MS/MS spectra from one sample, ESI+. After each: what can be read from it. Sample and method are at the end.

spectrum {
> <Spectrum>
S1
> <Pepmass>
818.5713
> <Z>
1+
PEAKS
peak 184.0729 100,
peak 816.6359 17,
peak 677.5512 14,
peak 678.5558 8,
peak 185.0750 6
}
The ion is C47H81NO8P+. Eluted at 10.4 min.
Peak formulas, by exact mass: 678.5558 C41H77NO4P+ | 677.5512 C45H73O4+ | 184.0729 C5H15NO4P+

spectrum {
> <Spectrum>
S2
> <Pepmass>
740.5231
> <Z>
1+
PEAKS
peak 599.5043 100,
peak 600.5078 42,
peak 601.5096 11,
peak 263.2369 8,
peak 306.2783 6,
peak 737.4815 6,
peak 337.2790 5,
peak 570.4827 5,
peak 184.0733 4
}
Lipid: PE 36:4 (C41H74NO8P, [M+H]+). Eluted at 10.9 min.
Peak formulas, by exact mass: 599.5043 C39H67O4+ | 306.2783 C20H36NO+ | 263.2369 C18H31O+

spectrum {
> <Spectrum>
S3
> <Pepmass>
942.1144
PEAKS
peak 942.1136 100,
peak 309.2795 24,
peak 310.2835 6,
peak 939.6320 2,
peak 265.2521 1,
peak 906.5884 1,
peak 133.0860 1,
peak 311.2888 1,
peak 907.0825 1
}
Unassigned. Eluted at 11.5 min.

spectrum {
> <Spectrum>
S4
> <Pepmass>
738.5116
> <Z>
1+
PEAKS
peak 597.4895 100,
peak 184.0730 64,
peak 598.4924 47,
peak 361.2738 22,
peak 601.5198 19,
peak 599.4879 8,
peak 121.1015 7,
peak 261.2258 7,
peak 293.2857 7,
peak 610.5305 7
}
The ion is C41H73NO8P+. Eluted at 10.1 min.
Peak formulas, by exact mass: 601.5198 C39H69O4+ | 361.2738 C23H37O3+ | 184.0730 C5H15NO4P+ | 121.1015 C9H13+

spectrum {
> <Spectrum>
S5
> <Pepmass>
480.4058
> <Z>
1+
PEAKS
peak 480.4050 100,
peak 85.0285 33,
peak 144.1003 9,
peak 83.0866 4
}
The ion is C29H54NO4+. Eluted at 8.3 min.
Peak formulas, by exact mass: 480.4050 precursor | 85.0285 C4H5O2+

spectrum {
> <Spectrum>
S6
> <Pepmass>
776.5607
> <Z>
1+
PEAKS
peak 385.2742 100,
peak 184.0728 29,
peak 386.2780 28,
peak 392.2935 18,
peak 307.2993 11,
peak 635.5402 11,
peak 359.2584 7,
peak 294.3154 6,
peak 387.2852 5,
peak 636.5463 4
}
The ion is C45H79NO7P+. Eluted at 10.4 min.
Peak formulas, by exact mass: 635.5402 C43H71O3+ | 392.2935 C27H38NO+ | 385.2742 C25H37O3+ | 359.2584 C23H35O3+ | 307.2993 C21H39O+ | 294.3154 C20H40N+ | 184.0728 C5H15NO4P+

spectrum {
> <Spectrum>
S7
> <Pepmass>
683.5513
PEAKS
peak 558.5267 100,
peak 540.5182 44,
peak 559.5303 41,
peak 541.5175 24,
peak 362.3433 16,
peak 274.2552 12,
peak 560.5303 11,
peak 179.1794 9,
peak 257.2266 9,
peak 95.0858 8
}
Not annotated. Eluted at 9.0 min.

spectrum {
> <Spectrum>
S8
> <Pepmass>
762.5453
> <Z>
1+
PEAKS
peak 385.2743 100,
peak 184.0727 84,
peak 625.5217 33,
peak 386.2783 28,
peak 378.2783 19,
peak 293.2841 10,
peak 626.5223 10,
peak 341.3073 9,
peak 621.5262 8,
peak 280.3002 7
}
The ion is C44H77NO7P+. Eluted at 9.8 min.
Peak formulas, by exact mass: 378.2783 C26H36NO+ | 293.2841 C20H37O+ | 280.3002 C19H38N+ | 184.0727 C5H15NO4P+

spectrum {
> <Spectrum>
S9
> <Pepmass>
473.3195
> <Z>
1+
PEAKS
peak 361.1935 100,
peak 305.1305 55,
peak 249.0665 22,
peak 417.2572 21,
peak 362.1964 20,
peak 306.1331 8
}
Likely formula C29H45O3P ([M+H]+, ion C29H46O3P+). Eluted at 9.8 min.
Peak formulas, by exact mass: 361.1935 C21H30O3P+ | 305.1305 C17H22O3P+ | 249.0665 C13H14O3P+
Chance of each structure for C29H45O3P [M+H]+: 0.25 CC(C)(C)c1ccc(OP(C)(=O)Oc2ccc(C(C)(C)C)cc2C(C)(C)C)c(C(C)(C)C)c1 | 0.14 bis(2,4-ditert-butylphenyl) methyl phosphite, COP(Oc1ccc(C(C)(C)C)cc1C(C)(C)C)Oc1ccc(C(C)(C)C)cc1C(C)(C)C | 0.11 Cc1cc(C(C)(C)C)c(OP(O)Oc2ccc(C(C)(C)C)cc2C(C)(C)C)c(C(C)(C)C)c1 | 0.50 something else

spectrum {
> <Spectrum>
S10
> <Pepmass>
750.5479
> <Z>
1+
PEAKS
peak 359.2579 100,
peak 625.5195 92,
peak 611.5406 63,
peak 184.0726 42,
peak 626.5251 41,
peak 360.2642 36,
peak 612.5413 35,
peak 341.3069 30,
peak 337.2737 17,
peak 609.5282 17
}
The ion is C43H77NO7P+. Eluted at 10.6 min.
Peak formulas, by exact mass: 625.5195 C41H69O4+ | 612.5413 C41H72O3+• | 611.5406 C41H71O3+ | 359.2579 C23H35O3+ | 341.3069 C24H39N+• | 337.2737 C21H37O3+ | 184.0726 C5H15NO4P+

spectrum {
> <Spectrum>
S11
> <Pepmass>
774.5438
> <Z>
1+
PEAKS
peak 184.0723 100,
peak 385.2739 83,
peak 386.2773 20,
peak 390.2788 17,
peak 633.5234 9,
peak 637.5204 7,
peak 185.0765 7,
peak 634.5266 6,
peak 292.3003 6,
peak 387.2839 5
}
The ion is C45H77NO7P+. Eluted at 8.9 min.
Peak formulas, by exact mass: 637.5204 C42H69O4+ | 633.5234 C43H69O3+ | 390.2788 C27H36NO+ | 385.2739 C25H37O3+ | 292.3003 C20H38N+ | 184.0723 C5H15NO4P+

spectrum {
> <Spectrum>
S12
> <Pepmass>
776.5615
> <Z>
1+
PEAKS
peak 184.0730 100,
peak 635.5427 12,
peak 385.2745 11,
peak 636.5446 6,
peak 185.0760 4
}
The ion is C45H79NO7P+. Eluted at 9.5 min.
Peak formulas, by exact mass: 184.0730 C5H15NO4P+

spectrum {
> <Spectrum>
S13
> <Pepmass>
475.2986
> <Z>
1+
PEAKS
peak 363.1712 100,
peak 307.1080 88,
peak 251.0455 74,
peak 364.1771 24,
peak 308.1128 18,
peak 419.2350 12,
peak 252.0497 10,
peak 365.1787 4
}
Likely formula C28H43O4P ([M+H]+, ion C28H44O4P+). Eluted at 8.3 min.
Peak formulas, by exact mass: 419.2350 C24H36O4P+ loss of C4H8 | 363.1712 C20H28O4P+ | 307.1080 C16H20O4P+ | 251.0455 C12H12O4P+
Chance of each structure for C28H43O4P [M+H]+: 0.30 bis(2,4-ditert-butylphenyl) hydrogen phosphate, CC(C)(C)c1ccc(OP(=O)(O)Oc2ccc(C(C)(C)C)cc2C(C)(C)C)c(C(C)(C)C)c1 | 0.07 bis(2,6-ditert-butylphenyl) hydrogen phosphate, CC(C)(C)c1cccc(C(C)(C)C)c1OP(=O)(O)Oc1c(C(C)(C)C)cccc1C(C)(C)C | 0.04 CC(C)(C)CC(C)(C)c1ccc(OP(=O)(O)Oc2ccc(C(C)(C)CC(C)(C)C)cc2)cc1 | 0.03 bis(3,5-ditert-butylphenyl) hydrogen phosphate, CC(C)(C)c1cc(OP(=O)(O)Oc2cc(C(C)(C)C)cc(C(C)(C)C)c2)cc(C(C)(C)C)c1 | 0.56 something else

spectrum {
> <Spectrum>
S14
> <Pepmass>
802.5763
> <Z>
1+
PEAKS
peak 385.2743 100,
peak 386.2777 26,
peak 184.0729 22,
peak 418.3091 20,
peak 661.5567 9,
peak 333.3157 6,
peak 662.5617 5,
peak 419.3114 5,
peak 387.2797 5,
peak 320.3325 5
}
The ion is C47H81NO7P+. Eluted at 10.7 min.
Peak formulas, by exact mass: 662.5617 C41H77NO3P+ | 661.5567 C45H73O3+ | 333.3157 C23H41O+ | 184.0729 C5H15NO4P+

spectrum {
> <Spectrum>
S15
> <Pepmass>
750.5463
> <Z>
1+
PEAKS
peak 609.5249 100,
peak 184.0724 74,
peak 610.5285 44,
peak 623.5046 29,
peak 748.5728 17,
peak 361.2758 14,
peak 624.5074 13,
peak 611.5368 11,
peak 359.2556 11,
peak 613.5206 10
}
The ion is C43H77NO7P+. Eluted at 9.7 min.
Peak formulas, by exact mass: 623.5046 C41H67O4+ | 613.5206 C40H69O4+ | 611.5368 C41H71O3+ | 609.5249 C41H69O3+ | 361.2758 C26H35N+• | 359.2556 C23H35O3+ | 184.0724 C5H15NO4P+

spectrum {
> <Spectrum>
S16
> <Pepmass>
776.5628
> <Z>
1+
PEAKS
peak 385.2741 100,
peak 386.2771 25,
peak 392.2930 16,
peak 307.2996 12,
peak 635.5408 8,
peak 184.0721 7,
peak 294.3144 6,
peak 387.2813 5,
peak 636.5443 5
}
The ion is C45H79NO7P+. Eluted at 10.9 min.
Peak formulas, by exact mass: 636.5443 C39H75NO3P+ | 635.5408 C43H71O3+ | 385.2741 C25H37O3+ | 307.2996 C21H39O+ | 294.3144 C20H40N+ | 184.0721 C5H15NO4P+

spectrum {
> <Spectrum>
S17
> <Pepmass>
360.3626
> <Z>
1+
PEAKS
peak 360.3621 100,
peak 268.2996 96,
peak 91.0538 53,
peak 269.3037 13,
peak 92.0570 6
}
Cetalkonium, CCCCCCCCCCCCCCCC[N+](C)(C)Cc1ccccc1 or a close isomer (C25H46N, [M]+). Eluted at 8.3 min.
Peak formulas, by exact mass: 360.3621 precursor | 268.2996 C18H38N+ loss of C7H8 | 91.0538 C7H7+
Chance of each structure for C25H46N [M]+: 0.97 Cetalkonium, CCCCCCCCCCCCCCCC[N+](C)(C)Cc1ccccc1 | 0.03 something else

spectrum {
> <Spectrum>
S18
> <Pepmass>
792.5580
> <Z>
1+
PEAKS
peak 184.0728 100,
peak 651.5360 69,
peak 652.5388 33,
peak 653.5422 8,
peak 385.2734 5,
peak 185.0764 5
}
The ion is C45H79NO8P+. Eluted at 10.0 min.
Peak formulas, by exact mass: 651.5360 C43H71O4+ | 385.2734 C25H37O3+ | 184.0728 C5H15NO4P+

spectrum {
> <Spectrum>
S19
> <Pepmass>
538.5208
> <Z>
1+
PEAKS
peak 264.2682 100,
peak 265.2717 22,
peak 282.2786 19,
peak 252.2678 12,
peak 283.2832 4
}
Lipid: Cer 18:1;O2/16:0 (C34H67NO3, [M+H]+). Eluted at 11.4 min.
Peak formulas, by exact mass: 282.2786 C18H36NO+ | 264.2682 C18H34N+ | 252.2678 C17H34N+

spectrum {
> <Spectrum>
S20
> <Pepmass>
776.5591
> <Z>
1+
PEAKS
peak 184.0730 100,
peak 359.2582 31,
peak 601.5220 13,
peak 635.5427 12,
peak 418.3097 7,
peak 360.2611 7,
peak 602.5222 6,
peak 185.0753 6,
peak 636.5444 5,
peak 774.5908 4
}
The ion is C45H79NO7P+. Eluted at 10.1 min.
Peak formulas, by exact mass: 602.5222 C35H73NO4P+ | 418.3097 C29H40NO+ | 359.2582 C23H35O3+ | 184.0730 C5H15NO4P+

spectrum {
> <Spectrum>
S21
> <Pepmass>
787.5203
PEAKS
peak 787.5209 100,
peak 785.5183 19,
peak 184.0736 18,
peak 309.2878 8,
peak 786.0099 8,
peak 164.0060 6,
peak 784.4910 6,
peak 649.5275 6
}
No annotation. Eluted at 11.7 min.

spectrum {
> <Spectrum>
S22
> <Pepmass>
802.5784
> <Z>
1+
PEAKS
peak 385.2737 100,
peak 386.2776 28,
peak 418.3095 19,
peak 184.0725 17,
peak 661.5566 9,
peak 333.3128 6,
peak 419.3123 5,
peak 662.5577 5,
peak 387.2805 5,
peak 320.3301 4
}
The ion is C47H81NO7P+. Eluted at 10.7 min.
Peak formulas, by exact mass: 661.5566 C45H73O3+ | 418.3095 C29H40NO+ | 385.2737 C25H37O3+ | 333.3128 C23H41O+ | 320.3301 C22H42N+ | 184.0725 C5H15NO4P+

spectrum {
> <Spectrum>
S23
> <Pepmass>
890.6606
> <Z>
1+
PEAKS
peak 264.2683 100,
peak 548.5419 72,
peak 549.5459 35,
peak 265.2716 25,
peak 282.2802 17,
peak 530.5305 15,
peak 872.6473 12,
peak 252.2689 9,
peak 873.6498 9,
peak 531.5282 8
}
Likely formula C48H91NO13 ([M+H]+, ion C48H92NO13+). Eluted at 10.7 min.
Peak formulas, by exact mass: 872.6473 C48H90NO12+ loss of H2O | 530.5305 C36H68NO+ | 264.2683 C18H34N+ | 252.2689 C17H34N+

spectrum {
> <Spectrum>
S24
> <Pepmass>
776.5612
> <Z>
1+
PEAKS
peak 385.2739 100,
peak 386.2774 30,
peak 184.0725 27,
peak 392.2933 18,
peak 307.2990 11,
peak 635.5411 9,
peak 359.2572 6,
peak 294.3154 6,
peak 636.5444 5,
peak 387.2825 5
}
The ion is C45H79NO7P+. Eluted at 10.4 min.
Peak formulas, by exact mass: 636.5444 C39H75NO3P+ | 635.5411 C43H71O3+ | 385.2739 C25H37O3+ | 359.2572 C23H35O3+ | 307.2990 C21H39O+ | 294.3154 C20H40N+ | 184.0725 C5H15NO4P+

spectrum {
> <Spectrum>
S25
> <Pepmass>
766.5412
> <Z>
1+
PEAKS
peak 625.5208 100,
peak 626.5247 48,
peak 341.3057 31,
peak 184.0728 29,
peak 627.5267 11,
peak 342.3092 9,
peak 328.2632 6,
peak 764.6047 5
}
The ion is C43H77NO8P+. Eluted at 9.4 min.
Peak formulas, by exact mass: 328.2632 C22H34NO+ | 184.0728 C5H15NO4P+

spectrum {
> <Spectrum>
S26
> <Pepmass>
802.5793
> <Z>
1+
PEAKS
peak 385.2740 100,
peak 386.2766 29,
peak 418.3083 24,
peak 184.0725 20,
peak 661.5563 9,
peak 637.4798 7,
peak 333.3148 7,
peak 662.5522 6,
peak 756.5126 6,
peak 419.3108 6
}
The ion is C47H81NO7P+. Eluted at 11.2 min.
Peak formulas, by exact mass: 661.5563 C45H73O3+ | 385.2740 C25H37O3+ | 333.3148 C23H41O+ | 184.0725 C5H15NO4P+

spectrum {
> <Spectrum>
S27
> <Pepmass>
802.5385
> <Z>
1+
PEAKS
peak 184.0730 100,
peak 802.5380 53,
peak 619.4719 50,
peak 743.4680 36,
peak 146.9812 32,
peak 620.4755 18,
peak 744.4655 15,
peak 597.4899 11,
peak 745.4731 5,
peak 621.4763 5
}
The ion is C44H78NNaO8P+. Eluted at 9.0 min.
Peak formulas, by exact mass: 802.5380 precursor | 744.4655 C41H70NaO8P+• | 619.4719 C41H63O4+ | 146.9812 C2H5NaO4P+

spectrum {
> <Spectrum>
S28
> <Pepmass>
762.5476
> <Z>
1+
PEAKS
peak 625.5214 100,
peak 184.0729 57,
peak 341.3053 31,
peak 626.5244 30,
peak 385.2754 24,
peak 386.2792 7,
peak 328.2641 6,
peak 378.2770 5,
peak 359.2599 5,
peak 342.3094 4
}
Level 3: PC O-36:7 | C44H76NO7P | [M+H]+. Only the total of carbons and double bonds is known. Eluted at 9.5 min.
Peak formulas, by exact mass: 385.2754 C28H35N+• | 341.3053 C21H41O3+ | 328.2641 C22H34NO+ | 184.0729 C5H15NO4P+

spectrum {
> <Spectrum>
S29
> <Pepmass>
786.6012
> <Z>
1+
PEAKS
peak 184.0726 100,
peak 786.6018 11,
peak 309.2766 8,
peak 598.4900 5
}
phosphatidylcholine; PC 36:2; C44H84NO8P; [M+H]+. Eluted at 8.2 min.
Peak formulas, by exact mass: 786.6018 precursor | 598.4900 C35H69NO4P+ | 309.2766 C20H37O2+ | 184.0726 C5H15NO4P+

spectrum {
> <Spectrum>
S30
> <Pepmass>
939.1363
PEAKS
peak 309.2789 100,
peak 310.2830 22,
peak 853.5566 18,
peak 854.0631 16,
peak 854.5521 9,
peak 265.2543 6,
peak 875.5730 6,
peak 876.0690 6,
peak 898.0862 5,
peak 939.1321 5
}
Unknown. Eluted at 11.5 min.

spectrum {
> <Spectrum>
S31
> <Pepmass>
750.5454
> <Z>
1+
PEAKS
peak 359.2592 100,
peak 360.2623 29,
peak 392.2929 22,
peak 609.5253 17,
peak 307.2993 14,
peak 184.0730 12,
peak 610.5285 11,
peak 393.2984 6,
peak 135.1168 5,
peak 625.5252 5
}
The ion is C43H77NO7P+. Eluted at 9.9 min.
Peak formulas, by exact mass: 610.5285 C37H73NO3P+ | 609.5253 C41H69O3+ | 307.2993 C21H39O+ | 184.0730 C5H15NO4P+ | 135.1168 C10H15+

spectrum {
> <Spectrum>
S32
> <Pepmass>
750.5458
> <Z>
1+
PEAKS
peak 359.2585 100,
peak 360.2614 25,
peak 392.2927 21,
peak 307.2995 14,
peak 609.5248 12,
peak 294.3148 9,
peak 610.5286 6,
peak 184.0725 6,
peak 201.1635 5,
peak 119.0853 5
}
The ion is C43H77NO7P+. Eluted at 10.1 min.
Peak formulas, by exact mass: 609.5248 C41H69O3+ | 359.2585 C23H35O3+ | 307.2995 C21H39O+ | 294.3148 C20H40N+ | 201.1635 C15H21+ | 184.0725 C5H15NO4P+ | 119.0853 C9H11+

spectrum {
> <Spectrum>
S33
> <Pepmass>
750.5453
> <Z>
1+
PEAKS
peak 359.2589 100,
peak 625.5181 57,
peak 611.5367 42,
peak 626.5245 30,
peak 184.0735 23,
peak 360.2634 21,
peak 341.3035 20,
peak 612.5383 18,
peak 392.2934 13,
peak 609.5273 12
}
The ion is C43H77NO7P+. Class: Glycerophospholipids. Eluted at 10.6 min.
Peak formulas, by exact mass: 626.5245 C37H73NO4P+ | 611.5367 C41H71O3+ | 341.3035 C21H41O3+ | 184.0735 C5H15NO4P+

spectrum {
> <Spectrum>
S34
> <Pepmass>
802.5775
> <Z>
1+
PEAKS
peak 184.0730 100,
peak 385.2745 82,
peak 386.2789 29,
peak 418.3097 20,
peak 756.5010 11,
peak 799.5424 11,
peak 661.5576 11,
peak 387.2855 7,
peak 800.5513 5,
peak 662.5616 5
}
The ion is C47H81NO7P+. Eluted at 10.6 min.
Peak formulas, by exact mass: 756.5010 C45H73O7P+• | 418.3097 C29H40NO+ | 387.2855 C25H39O3+ | 184.0730 C5H15NO4P+

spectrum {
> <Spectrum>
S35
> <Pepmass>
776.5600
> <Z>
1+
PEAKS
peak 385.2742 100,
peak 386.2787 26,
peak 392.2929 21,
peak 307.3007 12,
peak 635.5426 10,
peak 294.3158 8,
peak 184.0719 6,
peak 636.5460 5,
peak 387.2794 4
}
The ion is C45H79NO7P+. Eluted at 11.0 min.
Peak formulas, by exact mass: 636.5460 C39H75NO3P+ | 385.2742 C25H37O3+ | 294.3158 C20H40N+ | 184.0719 C5H15NO4P+

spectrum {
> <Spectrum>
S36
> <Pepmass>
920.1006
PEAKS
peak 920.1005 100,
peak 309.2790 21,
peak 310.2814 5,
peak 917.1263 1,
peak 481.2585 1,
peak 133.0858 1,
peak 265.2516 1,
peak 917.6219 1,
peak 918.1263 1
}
No confident match or formula. Eluted at 11.5 min.

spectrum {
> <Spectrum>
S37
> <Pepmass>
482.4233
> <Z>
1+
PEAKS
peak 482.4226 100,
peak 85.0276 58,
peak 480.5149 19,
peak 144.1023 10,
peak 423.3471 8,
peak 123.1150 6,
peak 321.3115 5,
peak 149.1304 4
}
Level 3: CAR 22:1 | C29H55NO4 | [M+H]+. Double-bond position and branching are not determined. Eluted at 8.8 min.
Peak formulas, by exact mass: 482.4226 precursor | 423.3471 C26H47O4+ loss of C3H9N | 144.1023 C7H14NO2+ | 85.0276 C4H5O2+

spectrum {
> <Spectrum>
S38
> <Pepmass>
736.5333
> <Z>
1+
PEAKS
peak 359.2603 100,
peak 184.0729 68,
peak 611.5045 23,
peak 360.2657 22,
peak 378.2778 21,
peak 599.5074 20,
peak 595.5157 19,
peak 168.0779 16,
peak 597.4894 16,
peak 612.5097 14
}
The ion is C42H75NO7P+. Eluted at 9.2 min.
Peak formulas, by exact mass: 612.5097 C36H71NO4P+ | 611.5045 C40H67O4+ | 359.2603 C26H33N+• | 184.0729 C5H15NO4P+ | 168.0779 C5H15NO3P+

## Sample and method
Source given for the study: food metagenome
Mass spectrometer: maXis
Run details: setting: solid material, frozen; material: Pork_bacon_NS_as_to_fresh_smoked_or_cured_cooked; method: C18 reverse phase UHPLC, ESI positive, Bruker maXis impact HD; extract: ethanol-water (19:1)
Dataset: GFOP - Food - Beverage - Data set 1
Tags: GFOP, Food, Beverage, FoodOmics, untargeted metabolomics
